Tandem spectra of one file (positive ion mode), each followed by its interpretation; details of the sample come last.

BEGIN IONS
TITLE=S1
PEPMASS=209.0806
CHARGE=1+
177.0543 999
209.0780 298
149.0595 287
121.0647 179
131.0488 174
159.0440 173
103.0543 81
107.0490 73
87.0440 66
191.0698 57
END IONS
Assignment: Ion formula C11H13O4+; adduct and structure open. Estimated probability 1.00. Retention time: 26 s.

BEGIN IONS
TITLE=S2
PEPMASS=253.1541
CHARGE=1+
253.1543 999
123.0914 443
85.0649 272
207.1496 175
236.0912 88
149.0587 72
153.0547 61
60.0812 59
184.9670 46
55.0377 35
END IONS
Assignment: Fragments: 207.1496 C12H19N2O+, 153.0547 C8H9O3+, 149.0587 C9H9O2+, 123.0914 C7H11N2+, 85.0649 C5H9O+, 60.0812 C3H10N+. Ion formula C13H21N2O3+; adduct and structure open. Estimated probability 0.99. Retention time: 27 s.

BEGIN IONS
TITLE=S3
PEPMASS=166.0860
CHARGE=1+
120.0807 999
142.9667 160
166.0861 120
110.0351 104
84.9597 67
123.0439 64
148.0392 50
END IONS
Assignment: Assigned ions: 123.0439 C7H7O2+, 120.0807 C8H10N+. Ion formula C9H12NO2+; adduct and structure open. Estimated probability 1.00. Retention time: 29 s.

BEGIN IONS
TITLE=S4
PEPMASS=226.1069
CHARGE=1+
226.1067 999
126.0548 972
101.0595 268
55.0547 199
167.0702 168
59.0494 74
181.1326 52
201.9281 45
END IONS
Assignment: Peaks explained: 167.0702 C9H11O3+, 126.0548 C6H8NO2+, 101.0595 C5H9O2+, 55.0547 C4H7+. Ion C11H16NO4+, likely [M+H]+ of C11H15NO4; structure open. Estimated probability 0.92. Retention time: 30 s.
Structure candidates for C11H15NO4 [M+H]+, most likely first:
5-(3-hydroxy-2-methyl-4-oxo-1-pyridinyl)pentanoic acid, Cc1c(O)c(=O)ccn1CCCCC(=O)O: 0.17
Cc1cc(O)cc(=O)n1CCCCC(=O)O (in silico): 0.06
not listed: 0.77

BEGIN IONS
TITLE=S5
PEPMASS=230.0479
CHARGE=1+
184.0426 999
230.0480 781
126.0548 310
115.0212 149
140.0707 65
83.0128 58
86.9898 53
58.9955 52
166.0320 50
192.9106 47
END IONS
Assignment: Peaks explained: 184.0426 C8H10NO2S+, 140.0707 C7H10NO2+, 126.0548 C6H8NO2+, 115.0212 C5H7OS+, 86.9898 C3H3OS+, 83.0128 C4H3O2+. Ion formula C9H12NO4S+; adduct and structure open. Estimated probability 0.92. Retention time: 34 s.

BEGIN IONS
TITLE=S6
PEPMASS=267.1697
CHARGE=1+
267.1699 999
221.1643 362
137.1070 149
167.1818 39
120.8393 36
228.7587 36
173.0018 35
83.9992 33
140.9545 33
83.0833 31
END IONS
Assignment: Fragments: 221.1643 C13H21N2O+, 137.1070 C8H13N2+. Ion C14H23N2O3+, likely [M+H]+ of C14H22N2O3; structure open. Estimated probability 0.97. Retention time: 35 s.
Structure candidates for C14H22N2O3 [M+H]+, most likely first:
Bucolome, CCCCC1C(=O)NC(=O)N(C2CCCCC2)C1=O: 0.13
not listed: 0.87

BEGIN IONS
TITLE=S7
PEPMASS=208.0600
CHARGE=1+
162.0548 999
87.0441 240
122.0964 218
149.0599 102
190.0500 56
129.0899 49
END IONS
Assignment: Fragment formulas: 190.0500 C10H8NO3+, 162.0548 C9H8NO2+, 149.0599 C9H9O2+, 87.0441 C4H7O2+. Ion C10H10NO4+, likely [M+H]+ of C10H9NO4; structure open. Estimated probability 0.95. Retention time: 38 s.
Structure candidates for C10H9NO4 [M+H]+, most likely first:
2-(5,6-dihydroxy-1H-indol-3-yl)acetic acid, O=C(O)Cc1c[nH]c2cc(O)c(O)cc12: 0.04
JS-1, O=C(O)C1Cc2cc(O)c(O)cc2C=N1: 0.03
6,7-dihydro-5H-[1,3]dioxolo[4,5-f]indole-6-carboxylic acid, O=C(O)C1Cc2cc3c(cc2N1)OCO3: 0.03
not listed: 0.90

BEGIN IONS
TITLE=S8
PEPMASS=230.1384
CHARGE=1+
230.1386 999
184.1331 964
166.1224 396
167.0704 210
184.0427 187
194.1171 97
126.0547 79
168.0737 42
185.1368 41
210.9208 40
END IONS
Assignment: Ion C11H20NO4+, likely [M+H]+ of C11H19NO4; structure open. Likely class: Carboxylic acids and derivatives. Estimated probability 0.94. Retention time: 39 s.
Structure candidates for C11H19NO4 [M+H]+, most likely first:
1-(5-carboxypentyl)pyrrolidine-2-carboxylic acid, O=C(O)CCCCCN1CCCC1C(=O)O: 0.24
CC(C)CC(C(=O)O)N1CCCC1C(=O)O: 0.13
O=C(O)CCCC(NC1CCCC1)C(=O)O: 0.05
C=CCCCNC(CCCC(=O)O)C(=O)O (in silico): 0.03
not listed: 0.55

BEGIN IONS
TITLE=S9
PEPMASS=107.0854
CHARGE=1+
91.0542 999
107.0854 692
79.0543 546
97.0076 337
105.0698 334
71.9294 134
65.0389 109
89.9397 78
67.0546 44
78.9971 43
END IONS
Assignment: Ion formula C8H11+; adduct and structure open. Estimated probability 1.00. Retention time: 49 s.
Structure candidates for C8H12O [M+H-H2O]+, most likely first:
2,5-dimethylcyclohexa-2,4-dien-1-ol, CC1=CC=C(C)C(O)C1: 0.07
1,5-dimethylcyclohexa-2,4-dien-1-ol, CC1=CC=CC(C)(O)C1: 0.06
1,4-dimethylcyclohexa-2,4-dien-1-ol, CC1=CCC(C)(O)C=C1: 0.05
not listed: 0.82

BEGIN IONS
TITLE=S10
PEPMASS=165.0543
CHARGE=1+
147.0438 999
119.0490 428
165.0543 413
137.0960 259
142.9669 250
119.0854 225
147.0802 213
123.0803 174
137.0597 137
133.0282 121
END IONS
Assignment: Ion formula C9H9O3+; adduct and structure open. Estimated probability 1.00. Retention time: 84 s.

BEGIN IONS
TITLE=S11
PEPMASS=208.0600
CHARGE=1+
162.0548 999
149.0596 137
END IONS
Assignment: Ion formula C10H10NO4+; adduct and structure open. Estimated probability 0.97. Retention time: 97 s.

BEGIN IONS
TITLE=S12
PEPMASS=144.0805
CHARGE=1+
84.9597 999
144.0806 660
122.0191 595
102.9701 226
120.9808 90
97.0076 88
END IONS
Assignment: Unassigned. Retention time: 102 s.

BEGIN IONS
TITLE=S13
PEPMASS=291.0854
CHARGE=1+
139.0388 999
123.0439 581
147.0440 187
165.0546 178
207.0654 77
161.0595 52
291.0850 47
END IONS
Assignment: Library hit: epicatechin; C15H14O6; [M+H]+; c1c(O)cc(O)c2c1OC(c1ccc(O)c(O)c1)C(O)C2. Alternative with the same formula: 3`,4,4`,5,7-Pentahydroxyflavan (Oc1cc(O)c2c(c1)OC(c1ccc(O)c(O)c1)CC2O). (Phenylpropanoids and polyketides / Flavonoids). Retention time: 110 s.

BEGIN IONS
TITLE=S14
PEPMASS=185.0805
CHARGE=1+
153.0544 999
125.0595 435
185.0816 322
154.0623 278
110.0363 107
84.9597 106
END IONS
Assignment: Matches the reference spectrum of 3,4,5-Trimethoxyphenol. Formula C9H12O4, ion [M+H]+, structure COc1cc(O)cc(OC)c1OC. Class: Benzenoids > Phenols. Retention time: 114 s.

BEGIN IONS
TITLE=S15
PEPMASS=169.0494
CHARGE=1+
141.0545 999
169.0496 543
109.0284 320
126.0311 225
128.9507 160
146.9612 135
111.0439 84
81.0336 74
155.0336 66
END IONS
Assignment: Assigned ions: 141.0545 C7H9O3+, 111.0439 C6H7O2+, 109.0284 C6H5O2+, 81.0336 C5H5O+. Ion formula C8H9O4+; adduct and structure open. Estimated probability 1.00. Retention time: 117 s.

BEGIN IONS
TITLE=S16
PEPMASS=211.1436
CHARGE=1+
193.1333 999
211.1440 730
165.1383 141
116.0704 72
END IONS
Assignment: Ion C11H19N2O2+, likely [M+H]+ of C11H18N2O2; structure open. Estimated probability 0.92. Retention time: 119 s.
Structure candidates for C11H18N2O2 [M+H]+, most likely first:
8-(1H-imidazol-5-yl)octanoic acid, O=C(O)CCCCCCCc1cnc[nH]1: 0.49
not listed: 0.51

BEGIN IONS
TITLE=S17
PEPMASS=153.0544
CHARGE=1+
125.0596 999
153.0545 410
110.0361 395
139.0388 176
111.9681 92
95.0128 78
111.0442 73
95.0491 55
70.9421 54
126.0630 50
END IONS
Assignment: Peaks explained: 139.0388 C7H7O3+, 125.0596 C7H9O2+, 95.0128 C5H3O2+. Ion formula C8H9O3+; adduct and structure open. Estimated probability 1.00. Retention time: 121 s.

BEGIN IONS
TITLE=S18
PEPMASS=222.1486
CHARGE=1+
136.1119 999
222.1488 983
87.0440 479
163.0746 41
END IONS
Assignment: Ion formula C13H20NO2+; adduct and structure open. Estimated probability 0.99. Retention time: 121 s.

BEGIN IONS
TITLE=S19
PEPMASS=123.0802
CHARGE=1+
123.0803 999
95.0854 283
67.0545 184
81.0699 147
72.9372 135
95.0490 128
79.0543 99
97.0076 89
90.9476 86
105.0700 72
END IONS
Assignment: Assigned ions: 105.0700 C8H9+, 95.0854 C7H11+, 95.0490 C6H7O+, 81.0699 C6H9+, 79.0543 C6H7+, 67.0545 C5H7+. Ion formula C8H11O+; adduct and structure open. Estimated probability 1.00. Retention time: 127 s.

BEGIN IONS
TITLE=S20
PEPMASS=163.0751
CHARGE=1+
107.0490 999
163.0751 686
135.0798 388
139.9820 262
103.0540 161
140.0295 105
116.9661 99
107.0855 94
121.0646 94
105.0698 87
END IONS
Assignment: Main product ions: 135.0798 C9H11O+, 121.0646 C8H9O+, 107.0855 C8H11+, 107.0490 C7H7O+, 105.0698 C8H9+, 103.0540 C8H7+. Ion formula C10H11O2+; adduct and structure open. May be an in-source fragment. Estimated probability 1.00. Retention time: 128 s.

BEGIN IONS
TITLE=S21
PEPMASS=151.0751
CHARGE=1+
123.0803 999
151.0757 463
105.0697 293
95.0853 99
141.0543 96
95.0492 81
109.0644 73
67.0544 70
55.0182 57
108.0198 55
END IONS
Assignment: Main product ions: 123.0803 C8H11O+, 105.0697 C8H9+. Ion formula C9H11O2+; adduct and structure open. May be an in-source fragment. Estimated probability 0.99. Retention time: 129 s.

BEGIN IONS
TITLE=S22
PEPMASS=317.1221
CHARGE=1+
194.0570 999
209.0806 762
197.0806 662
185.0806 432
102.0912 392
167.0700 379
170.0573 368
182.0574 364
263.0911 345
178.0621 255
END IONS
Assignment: Ion C14H21O8+, likely [M+H]+ of C14H20O8; structure open. Estimated probability 0.95. Retention time: 130 s.

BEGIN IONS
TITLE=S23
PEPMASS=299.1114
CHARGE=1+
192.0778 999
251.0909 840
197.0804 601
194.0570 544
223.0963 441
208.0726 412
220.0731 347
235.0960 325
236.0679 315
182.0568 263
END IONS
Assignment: Ion formula C14H19O7+; adduct and structure open. Estimated probability 0.99. Retention time: 130 s.

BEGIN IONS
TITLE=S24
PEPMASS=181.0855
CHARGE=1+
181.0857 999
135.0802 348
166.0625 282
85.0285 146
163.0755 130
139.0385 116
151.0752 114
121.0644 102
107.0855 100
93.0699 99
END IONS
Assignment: Ion C10H13O3+, likely [M+H]+ of C10H12O3; structure open. Estimated probability 0.71. Retention time: 132 s.

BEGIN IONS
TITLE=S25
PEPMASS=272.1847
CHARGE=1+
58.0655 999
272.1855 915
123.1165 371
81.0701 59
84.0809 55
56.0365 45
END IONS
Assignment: Fragment formulas: 123.1165 C9H15+, 84.0809 C5H10N+, 81.0701 C6H9+, 58.0655 C3H8N+. Ion C14H26NO4+, likely [M+H]+ of C14H25NO4; structure open. Estimated probability 0.97. Retention time: 133 s.
Structure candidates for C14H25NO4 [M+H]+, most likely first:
COC(=O)CCC(=O)OC1CC(C)(C)NC(C)(C)C1: 0.25
CC1(C)CC(OC(=O)CCCC(=O)O)CC(C)(C)N1: 0.23
CC(CC(=O)OC1CC(C)(C)NC(C)(C)C1)C(=O)O: 0.04
not listed: 0.48

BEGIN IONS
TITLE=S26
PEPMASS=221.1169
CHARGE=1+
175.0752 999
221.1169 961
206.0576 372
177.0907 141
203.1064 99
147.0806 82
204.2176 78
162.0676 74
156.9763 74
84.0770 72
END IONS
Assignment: Ion formula C13H17O3+; adduct and structure open. Estimated probability 1.00. Retention time: 136 s.
Structure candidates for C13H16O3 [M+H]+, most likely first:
3-(7-methoxy-2-methyl-1-benzofuran-5-yl)propan-1-ol, COc1cc(CCCO)cc2cc(C)oc12: 0.43
3-(7-methoxy-2-methyl-1-benzofuran-3-yl)propan-1-ol, COc1cccc2c(CCCO)c(C)oc12: 0.05
3-(7-methoxy-2-methyl-1-benzofuran-4-yl)propan-1-ol, COc1ccc(CCCO)c2cc(C)oc12: 0.04
1-(7-methoxy-2-methyl-1-benzofuran-5-yl)propan-2-ol, COc1cc(CC(C)O)cc2cc(C)oc12: 0.04
not listed: 0.44

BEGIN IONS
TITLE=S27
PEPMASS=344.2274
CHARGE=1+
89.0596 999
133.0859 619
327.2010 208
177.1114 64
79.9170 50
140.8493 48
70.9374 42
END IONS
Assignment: [M+NH4]+ of C14H30O8: heptaethylene glycol, OCCOCCOCCOCCOCCOCCOCCO. Likely class: Organooxygen compounds. Estimated probability 0.95. Retention time: 137 s.
Structure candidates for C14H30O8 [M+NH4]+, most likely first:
heptaethylene glycol, OCCOCCOCCOCCOCCOCCOCCO: 0.95
not listed: 0.05

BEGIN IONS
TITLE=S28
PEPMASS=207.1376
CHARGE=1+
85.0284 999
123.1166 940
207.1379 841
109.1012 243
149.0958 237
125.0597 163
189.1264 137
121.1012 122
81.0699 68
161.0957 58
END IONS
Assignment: Ion formula C13H19O2+; adduct and structure open. Estimated probability 1.00. Retention time: 138 s.

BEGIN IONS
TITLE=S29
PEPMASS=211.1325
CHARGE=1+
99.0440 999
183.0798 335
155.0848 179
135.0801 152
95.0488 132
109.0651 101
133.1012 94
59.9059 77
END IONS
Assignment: Ion C12H19O3+, likely [M+H]+ of C12H18O3; structure open. Estimated probability 1.00. Retention time: 138 s.

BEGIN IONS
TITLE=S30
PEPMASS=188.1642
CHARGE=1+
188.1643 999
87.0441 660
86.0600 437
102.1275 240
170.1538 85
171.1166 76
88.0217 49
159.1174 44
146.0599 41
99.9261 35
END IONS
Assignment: Ion C10H22NO2+, likely [M+H]+ of C10H21NO2; structure open. Likely class: Carboxylic acids and derivatives. Estimated probability 0.98. Retention time: 139 s.
Structure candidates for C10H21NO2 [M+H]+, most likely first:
4-(hexylamino)butanoic acid, CCCCCCNCCCC(=O)O: 0.48
not listed: 0.52

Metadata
Organism: Homo sapiens
Instrument: Q Exactive
Extract: ethanol-water (9:1)
Material: stool
Treatment: sleep restriction/sleep loss
Time: visit 2
Method: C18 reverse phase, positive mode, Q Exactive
Title: ONR Primary - Stool
MassIVE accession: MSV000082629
